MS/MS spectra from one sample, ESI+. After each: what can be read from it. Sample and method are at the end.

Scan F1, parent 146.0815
53.0391 (57) <C4H5+ loss of C2H7NO3> | 55.0547 (27) | 70.0655 (1000) <C4H8N+ loss of C2H4O3> | 85.0650 (227) <C5H9O+ loss of CH3NO2> | 86.0601 (30)
87.0680 (34) | 96.0444 (61) <C5H6NO+ loss of CH6O2> | 100.1123 (46) | 102.0915 (358) <C5H12NO+ loss of CO2> | 114.0553 (416) <C5H8NO2+ loss of CH4O>
Result: C6H12NO3+; most likely C6H11NO3 as [M+H]+. No structure assigned. (p = 0.90). Retention 79 s.

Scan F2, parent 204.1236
81.0701 (85) <C6H9+> | 84.0810 (56) | 109.0651 (1000) <C7H9O+ loss of C2H9NO3> | 111.0443 (46) <C6H7O2+ loss of C3H11NO2> | 123.0807 (222) <C8H11O+ loss of CH7NO3>
127.0763 (47) <C7H11O2+ loss of C2H7NO2> | 141.0917 (57) <C8H13O2+ loss of CH5NO2> | 169.0862 (607) <C9H13O3+ loss of H2O + NH3> | 170.0891 (58) | 187.0860 (56)
Result: C9H18NO4+; most likely C9H14O4 as [M+NH4]+. No structure assigned. Class: Lactones. (p = 0.97). Retention 79 s.
Ranked candidates for C9H14O4 [M+NH4]+: 3-(2,2-dimethyl-5-oxooxolan-3-yl)propanoic acid, CC1(C)OC(=O)CC1CCC(=O)O: 0.06 | 3-hydroxy-5,5-dimethyl-3-(2-oxopropyl)oxolan-2-one, CC(=O)CC1(O)CC(C)(C)OC1=O: 0.04 | not listed: 0.90

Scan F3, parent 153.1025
72.0811 (33) <C4H10N+ loss of C4H3NO> | 84.0809 (104) <C5H10N+ loss of C3H3NO> | 93.0700 (37) <C7H9+ loss of CH4N2O> | 108.0809 (47) <C7H10N+ loss of CH3NO> | 111.0553 (39) <C5H7N2O+ loss of C3H6>
111.0807 (51) <C7H11O+ loss of CH2N2> | 122.0607 (32) <C7H8NO+ loss of CH5N> | 130.0168 (35) | 136.1129 (36) | 153.1024 (1000) <C8H13N2O+ precursor>
Result: The ion is C8H13N2O+. (p = 0.97). Retention 80 s.

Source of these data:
Source: Homo sapiens
MS platform: Q Exactive
Study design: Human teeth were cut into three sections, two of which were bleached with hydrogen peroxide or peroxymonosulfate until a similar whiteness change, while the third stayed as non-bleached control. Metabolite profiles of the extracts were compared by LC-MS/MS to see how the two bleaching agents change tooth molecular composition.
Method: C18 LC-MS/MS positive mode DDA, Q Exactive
Material: tooth crown (enamel and dentin)
Treatment: peroxymonosulfate bleaching
Data set: phase 3 300 human teeth samples
